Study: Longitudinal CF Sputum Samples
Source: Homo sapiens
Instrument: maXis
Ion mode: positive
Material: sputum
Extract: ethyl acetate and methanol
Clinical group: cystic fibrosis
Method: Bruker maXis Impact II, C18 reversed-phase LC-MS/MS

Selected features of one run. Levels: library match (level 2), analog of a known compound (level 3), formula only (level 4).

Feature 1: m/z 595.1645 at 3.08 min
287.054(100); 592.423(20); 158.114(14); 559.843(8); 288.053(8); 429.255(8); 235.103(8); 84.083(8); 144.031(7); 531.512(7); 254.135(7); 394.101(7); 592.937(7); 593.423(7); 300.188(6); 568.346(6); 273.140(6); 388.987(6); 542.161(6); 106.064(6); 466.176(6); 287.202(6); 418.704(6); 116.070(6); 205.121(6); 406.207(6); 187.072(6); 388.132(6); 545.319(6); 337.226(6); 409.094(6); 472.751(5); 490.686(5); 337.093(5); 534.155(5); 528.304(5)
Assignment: The ion is C27H31O15+.
Annotated peaks: 205.121 = C13H17O2+; 287.054 = C15H11O6+; 337.093 = C16H17O8+; 409.094 = C15H21O13+

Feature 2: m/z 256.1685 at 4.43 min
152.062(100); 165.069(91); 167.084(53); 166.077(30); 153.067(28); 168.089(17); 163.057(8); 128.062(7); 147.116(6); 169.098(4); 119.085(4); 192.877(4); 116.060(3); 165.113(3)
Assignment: The ion is C17H22NO+.
Annotated peaks: 119.085 = C9H11+; 147.116 = C11H15+; 152.062 = C12H8+•; 166.077 = C13H10+•; 167.084 = C13H11+ loss of C4H11NO

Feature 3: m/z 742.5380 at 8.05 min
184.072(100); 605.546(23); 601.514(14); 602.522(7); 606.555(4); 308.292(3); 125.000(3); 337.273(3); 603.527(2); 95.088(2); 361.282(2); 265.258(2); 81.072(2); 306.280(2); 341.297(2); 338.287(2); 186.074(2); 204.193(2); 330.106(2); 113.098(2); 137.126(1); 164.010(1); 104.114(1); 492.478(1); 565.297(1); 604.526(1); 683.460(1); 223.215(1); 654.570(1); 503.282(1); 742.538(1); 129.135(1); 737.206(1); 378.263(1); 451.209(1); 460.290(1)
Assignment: The ion is C41H77NO8P+.
Annotated peaks: 601.514 = C39H69O4+; 602.522 = C35H73NO4P+; 605.546 = C39H73O4+; 742.538 = C41H77NO8P+ (precursor)

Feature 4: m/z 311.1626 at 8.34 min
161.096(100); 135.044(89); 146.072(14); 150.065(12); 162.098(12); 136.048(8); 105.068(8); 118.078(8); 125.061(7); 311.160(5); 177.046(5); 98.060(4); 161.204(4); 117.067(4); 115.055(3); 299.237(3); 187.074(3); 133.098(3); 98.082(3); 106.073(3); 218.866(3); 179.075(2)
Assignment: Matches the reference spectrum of Avobenzone. Formula C20H22O3, ion [M+H]+, structure COc1ccc(C(=O)CC(=O)c2ccc(C(C)(C)C)cc2)cc1.
Annotated peaks: 115.055 = C9H7+; 135.044 = C8H7O2+ methylenedioxybenzyl or methoxybenzoyl; 146.072 = C10H10O+•; 161.096 = C11H13O+ from *C(=O)c1ccc(C(C)(C)C)cc1; 311.160 = C20H23O3+ (precursor)

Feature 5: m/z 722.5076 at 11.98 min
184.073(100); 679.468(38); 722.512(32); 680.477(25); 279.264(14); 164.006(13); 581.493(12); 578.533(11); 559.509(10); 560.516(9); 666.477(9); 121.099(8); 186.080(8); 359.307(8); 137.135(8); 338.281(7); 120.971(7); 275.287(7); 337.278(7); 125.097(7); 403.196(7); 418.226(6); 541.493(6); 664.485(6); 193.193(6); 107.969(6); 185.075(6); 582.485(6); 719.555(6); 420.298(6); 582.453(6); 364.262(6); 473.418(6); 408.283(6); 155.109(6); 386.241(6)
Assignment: Tentative composition C41H73NO7P+. Class: Glycerophospholipids.
Annotated peaks: 125.097 = C8H13O+; 338.281 = C17H41NO3P+; 559.509 = C37H67O3+; 581.493 = C39H65O3+; 582.453 = C37H60NO4+; 679.468 = C39H68O7P+ loss of C2H5N; 680.477 = C39H69O7P+•; 722.512 = C41H73NO7P+ (precursor)
